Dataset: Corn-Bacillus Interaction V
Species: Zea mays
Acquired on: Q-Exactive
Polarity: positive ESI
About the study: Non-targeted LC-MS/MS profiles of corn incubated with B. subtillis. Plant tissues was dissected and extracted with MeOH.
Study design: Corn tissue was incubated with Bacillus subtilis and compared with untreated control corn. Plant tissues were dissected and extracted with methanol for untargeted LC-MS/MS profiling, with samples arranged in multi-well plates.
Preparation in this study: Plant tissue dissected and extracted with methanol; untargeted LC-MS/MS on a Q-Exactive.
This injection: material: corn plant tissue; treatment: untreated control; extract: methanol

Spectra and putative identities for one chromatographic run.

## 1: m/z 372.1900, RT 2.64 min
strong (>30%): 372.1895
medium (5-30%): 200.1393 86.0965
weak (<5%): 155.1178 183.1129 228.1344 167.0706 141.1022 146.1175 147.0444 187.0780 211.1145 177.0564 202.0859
Ion C18H27N3NaO4+, likely [M+Na]+ of C18H27N3O4; structure open. Another ion of the same compound would help confirm this. (p = 0.93)

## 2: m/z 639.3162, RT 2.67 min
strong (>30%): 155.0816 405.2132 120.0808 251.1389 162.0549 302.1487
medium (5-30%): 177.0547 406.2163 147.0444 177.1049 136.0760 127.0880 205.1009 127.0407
Peaks explained: 405.2132 C20H29N4O5+, 155.0816 C7H11N2O2+. Ion formula C32H43N6O8+; adduct and structure open. (p = 0.95)

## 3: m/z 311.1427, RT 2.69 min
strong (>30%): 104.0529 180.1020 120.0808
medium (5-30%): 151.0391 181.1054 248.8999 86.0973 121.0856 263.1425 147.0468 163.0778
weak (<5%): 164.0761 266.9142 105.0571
Fragment formulas: 180.1020 C10H14NO2+, 120.0808 C8H10N+, 104.0529 C4H10NS+. Ion C15H23N2O3S+, likely [M+H]+ of C15H22N2O3S; structure open. (p = 0.96).
Possible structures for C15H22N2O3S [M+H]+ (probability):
- COC(=O)C(Cc1ccccc1)NC(=O)C(N)CCSC (in silico) (22%)
- something else (78%)

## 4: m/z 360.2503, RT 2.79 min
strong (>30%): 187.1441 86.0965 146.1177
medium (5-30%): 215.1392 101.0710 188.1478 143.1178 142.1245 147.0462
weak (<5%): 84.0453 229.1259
Fragments: 187.1441 C9H19N2O2+, 146.1177 C7H16NO2+, 86.0965 C5H12N+. Ion C17H34N3O5+, likely [M+H]+ of C17H33N3O5; structure open. (p = 0.98)

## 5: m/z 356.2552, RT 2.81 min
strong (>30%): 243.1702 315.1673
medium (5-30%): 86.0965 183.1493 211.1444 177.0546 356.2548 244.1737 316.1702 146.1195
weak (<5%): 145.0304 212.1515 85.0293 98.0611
Fragments: 243.1702 C12H23N2O3+, 211.1444 C11H19N2O2+, 183.1493 C10H19N2O+, 86.0965 C5H12N+. Ion C18H34N3O4+, likely [M+H]+ of C18H33N3O4; structure open. (p = 0.96)

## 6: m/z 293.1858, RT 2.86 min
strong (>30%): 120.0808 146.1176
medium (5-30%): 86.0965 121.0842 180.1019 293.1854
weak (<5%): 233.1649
Fragment formulas: 146.1176 C7H16NO2+, 120.0808 C8H10N+, 86.0965 C5H12N+. Ion C16H25N2O3+, likely [M+H]+ of C16H24N2O3; structure open. (p = 0.99).
Possible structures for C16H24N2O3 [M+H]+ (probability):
- COC(=O)C(CC(C)C)NC(=O)C(N)Cc1ccccc1 (46%)
- COC(=O)C(Cc1ccccc1)NC(=O)C(N)CC(C)C (7%)
- CCC(C)C(NC(=O)C(N)Cc1ccccc1)C(=O)OC (in silico) (3%)
- something else (44%)

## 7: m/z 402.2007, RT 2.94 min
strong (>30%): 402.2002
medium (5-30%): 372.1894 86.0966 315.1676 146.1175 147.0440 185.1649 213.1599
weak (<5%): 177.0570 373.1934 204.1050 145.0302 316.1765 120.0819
Ion C19H29N3NaO5+, likely [M+Na]+ of C19H29N3O5; structure open. Another ion of the same compound would help confirm this. (p = 0.93)

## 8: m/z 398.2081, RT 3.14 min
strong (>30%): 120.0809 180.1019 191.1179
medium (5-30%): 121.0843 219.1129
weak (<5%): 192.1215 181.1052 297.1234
Fragments: 191.1179 C11H15N2O+, 180.1019 C10H14NO2+, 120.0809 C8H10N+. Ion C22H28N3O4+, likely [M+H]+ of C22H27N3O4; structure open. (p = 1.00).
Possible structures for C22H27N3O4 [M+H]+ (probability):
- COC(=O)C(Cc1ccccc1)NC(=O)C(Cc1ccccc1)NC(=O)C(C)N (in silico) (16%)
- COC(=O)C(Cc1ccccc1)NC(=O)C(C)NC(=O)C(N)Cc1ccccc1 (in silico) (5%)
- something else (79%)

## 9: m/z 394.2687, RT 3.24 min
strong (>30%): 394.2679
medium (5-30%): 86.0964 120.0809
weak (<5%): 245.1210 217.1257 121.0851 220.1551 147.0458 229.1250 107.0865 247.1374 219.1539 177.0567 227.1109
Ion C19H37N3NaO4+, likely [M+Na]+ of C19H37N3O4; structure open. Another ion of the same compound would help confirm this. (p = 0.93)

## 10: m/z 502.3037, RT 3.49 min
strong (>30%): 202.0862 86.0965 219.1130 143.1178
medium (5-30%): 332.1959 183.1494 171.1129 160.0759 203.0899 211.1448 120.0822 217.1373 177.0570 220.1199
Assigned ions: 202.0862 C12H12NO2+, 86.0965 C5H12N+. Ion C26H40N5O5+, likely [M+H]+ of C26H39N5O5; structure open. Class: Polypeptides. (p = 0.96)

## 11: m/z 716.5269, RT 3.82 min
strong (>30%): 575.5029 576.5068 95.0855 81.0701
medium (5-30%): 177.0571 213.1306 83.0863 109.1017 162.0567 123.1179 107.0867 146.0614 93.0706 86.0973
Fragments: 575.5029 C37H67O4+, 95.0855 C7H11+. Ion C39H75NO8P+, likely [M+H]+ of C39H74NO8P; structure open. (p = 0.95)

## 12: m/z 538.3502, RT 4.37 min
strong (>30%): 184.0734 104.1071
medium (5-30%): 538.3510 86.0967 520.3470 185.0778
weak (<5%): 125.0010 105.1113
Fragment formulas: 184.0734 C5H15NO4P+, 125.0010 C2H6O4P+, 104.1071 C5H14NO+, 86.0967 C5H12N+. Lipid LPC 18:1;O (C26H52NO8P, [M+H]+); chains and positions are not fixed. (p = 0.91)

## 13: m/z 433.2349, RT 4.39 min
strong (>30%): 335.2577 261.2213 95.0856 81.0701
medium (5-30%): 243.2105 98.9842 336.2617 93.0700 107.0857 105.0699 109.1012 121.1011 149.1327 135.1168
Peaks explained: 335.2577 C21H35O3+, 261.2213 C18H29O+, 95.0856 C7H11+. Ion C21H38O7P+, likely [M+H]+ of C21H37O7P; structure open. (p = 0.95)

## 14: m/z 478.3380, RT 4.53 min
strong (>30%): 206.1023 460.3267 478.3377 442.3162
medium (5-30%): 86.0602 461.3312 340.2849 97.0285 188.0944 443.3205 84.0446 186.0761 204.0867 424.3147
Assigned ions: 460.3267 C24H46NO7+, 442.3162 C24H44NO6+, 340.2849 C20H38NO3+, 206.1023 C8H16NO5+, 97.0285 C5H5O2+, 86.0602 C4H8NO+. Ion C24H48NO8+, likely [M+H]+ of C24H47NO8; structure open. (p = 0.94)

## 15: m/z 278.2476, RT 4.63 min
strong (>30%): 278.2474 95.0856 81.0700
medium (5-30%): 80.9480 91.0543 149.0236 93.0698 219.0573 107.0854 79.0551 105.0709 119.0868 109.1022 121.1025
Fragment formulas: 107.0854 C8H11+, 95.0856 C7H11+, 93.0698 C7H9+, 91.0543 C7H7+, 81.0700 C6H9+, 79.0551 C6H7+. Ion formula C18H32NO+; adduct and structure open. (p = 0.95)

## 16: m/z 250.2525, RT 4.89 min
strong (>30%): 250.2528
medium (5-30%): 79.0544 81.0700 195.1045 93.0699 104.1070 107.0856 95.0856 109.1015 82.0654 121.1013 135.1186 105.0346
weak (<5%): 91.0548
Fragment formulas: 81.0700 C6H9+, 79.0544 C6H7+. Ion formula C17H32N+; adduct and structure open. (p = 0.99)

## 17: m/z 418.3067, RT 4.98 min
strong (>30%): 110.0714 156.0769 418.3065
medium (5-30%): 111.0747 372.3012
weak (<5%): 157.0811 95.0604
Main product ions: 372.3012 C23H38N3O+, 156.0769 C6H10N3O2+, 110.0714 C5H8N3+, 95.0604 C5H7N2+. Ion C24H40N3O3+, likely [M+H]+ of C24H39N3O3; structure open. (p = 0.99)

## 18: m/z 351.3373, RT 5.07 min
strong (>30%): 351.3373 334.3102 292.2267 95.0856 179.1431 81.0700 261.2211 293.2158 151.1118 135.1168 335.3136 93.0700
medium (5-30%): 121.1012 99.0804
Peaks explained: 334.3102 C22H40NO+, 95.0856 C7H11+. Ion formula C22H43N2O+; adduct and structure open. (p = 0.98)

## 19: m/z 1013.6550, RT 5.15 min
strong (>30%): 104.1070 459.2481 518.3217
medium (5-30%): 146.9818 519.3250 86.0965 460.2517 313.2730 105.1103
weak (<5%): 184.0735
Peaks explained: 146.9818 C2H5NaO4P+, 104.1070 C5H14NO+, 86.0965 C5H12N+. Ion formula C48H100N2NaO14P2+; adduct and structure open. (p = 0.99)

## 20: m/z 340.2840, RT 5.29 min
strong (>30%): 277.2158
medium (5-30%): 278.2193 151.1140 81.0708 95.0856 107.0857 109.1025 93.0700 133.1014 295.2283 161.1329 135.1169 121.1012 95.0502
Peaks explained: 277.2158 C18H29O2+, 107.0857 C8H11+, 95.0856 C7H11+, 81.0708 C6H9+. Ion formula C20H38NO3+; adduct and structure open. (p = 0.99)

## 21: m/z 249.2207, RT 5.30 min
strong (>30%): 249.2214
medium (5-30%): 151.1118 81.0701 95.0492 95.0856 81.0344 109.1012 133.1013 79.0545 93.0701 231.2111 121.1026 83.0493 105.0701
Peaks explained: 151.1118 C10H15O+, 109.1012 C8H13+, 95.0856 C7H11+, 95.0492 C6H7O+, 81.0701 C6H9+, 81.0344 C5H5O+. Ion formula C17H29O+; adduct and structure open. (p = 0.98)

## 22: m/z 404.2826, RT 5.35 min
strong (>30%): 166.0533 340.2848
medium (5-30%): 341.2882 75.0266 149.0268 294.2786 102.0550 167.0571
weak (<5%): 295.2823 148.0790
Assigned ions: 340.2848 C20H38NO3+, 166.0533 C5H12NO3S+. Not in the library, but it fragments like Met-C16:0 (CCCCCCCCCCCCCCCC(=O)NC(CCSC)C(=O)O) offset by +15.9949 = +O. Formula C21H41NO4S, [M+H]+. The scaffold is a hypothesis.

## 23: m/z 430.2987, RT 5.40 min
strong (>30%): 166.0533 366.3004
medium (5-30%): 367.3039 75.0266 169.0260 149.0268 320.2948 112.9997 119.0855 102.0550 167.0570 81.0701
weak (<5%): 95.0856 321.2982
Peaks explained: 366.3004 C22H40NO3+, 166.0533 C5H12NO3S+, 75.0266 C3H7S+. Ion C23H44NO4S+, likely [M+H]+ of C23H43NO4S; structure open. (p = 0.95)

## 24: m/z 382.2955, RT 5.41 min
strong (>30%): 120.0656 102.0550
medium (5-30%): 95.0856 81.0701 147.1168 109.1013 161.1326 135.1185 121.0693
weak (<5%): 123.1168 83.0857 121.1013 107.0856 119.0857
Fragments: 120.0656 C4H10NO3+, 102.0550 C4H8NO2+, 95.0856 C7H11+. Ion formula C22H40NO4+; adduct and structure open. (p = 1.00)

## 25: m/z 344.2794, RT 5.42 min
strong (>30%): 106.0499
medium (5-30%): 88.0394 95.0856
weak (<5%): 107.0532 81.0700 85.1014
Assigned ions: 106.0499 C3H8NO3+, 95.0856 C7H11+, 88.0394 C3H6NO2+. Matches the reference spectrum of Ser-C16:0. Formula C19H37NO4, ion [M+H]+, structure CCCCCCCCCCCCCCCC(=O)NC(CO)C(=O)O. Branching and double-bond position are not determined by this spectrum.

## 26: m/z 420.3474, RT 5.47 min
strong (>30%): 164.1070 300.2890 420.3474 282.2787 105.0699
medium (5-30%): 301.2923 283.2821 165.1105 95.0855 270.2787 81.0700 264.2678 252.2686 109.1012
Main product ions: 300.2890 C18H38NO2+, 282.2787 C18H36NO+, 164.1070 C10H14NO+, 105.0699 C8H9+. Ion C26H46NO3+, likely [M+H]+ of C26H45NO3; structure open. (p = 0.75)

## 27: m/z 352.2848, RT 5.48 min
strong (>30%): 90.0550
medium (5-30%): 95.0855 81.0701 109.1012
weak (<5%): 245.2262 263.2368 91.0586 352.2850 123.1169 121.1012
Assigned ions: 109.1012 C8H13+, 95.0855 C7H11+, 90.0550 C3H8NO2+, 81.0701 C6H9+. FA 18:2 amide of alanine, C21H37NO3, [M+H]+ (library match).

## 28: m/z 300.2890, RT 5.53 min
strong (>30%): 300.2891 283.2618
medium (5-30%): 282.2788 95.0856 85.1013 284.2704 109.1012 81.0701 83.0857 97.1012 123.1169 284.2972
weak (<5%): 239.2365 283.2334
Peaks explained: 283.2618 C18H35O2+, 282.2788 C18H36NO+, 95.0856 C7H11+, 85.1013 C6H13+. Ion formula C18H38NO2+; adduct and structure open. Class: Organonitrogen compounds. (p = 1.00)

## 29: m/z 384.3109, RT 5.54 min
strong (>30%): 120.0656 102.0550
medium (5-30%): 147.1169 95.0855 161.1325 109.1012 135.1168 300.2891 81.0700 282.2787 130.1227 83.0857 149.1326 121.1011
Peaks explained: 120.0656 C4H10NO3+, 102.0550 C4H8NO2+, 95.0855 C7H11+. C22H41NO4, [M+H]+: FA 18:1 amide of threonine or an isomer (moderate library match).

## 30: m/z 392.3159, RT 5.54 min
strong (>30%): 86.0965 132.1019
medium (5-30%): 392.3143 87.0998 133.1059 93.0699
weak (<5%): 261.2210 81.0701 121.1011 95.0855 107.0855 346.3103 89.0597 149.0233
Fragments: 261.2210 C18H29O+, 132.1019 C6H14NO2+, 121.1011 C9H13+, 93.0699 C7H9+, 86.0965 C5H12N+, 81.0701 C6H9+. Ion C24H42NO3+, likely [M+H]+ of C24H41NO3; structure open. Class: Carboxylic acids and derivatives. (p = 0.99)
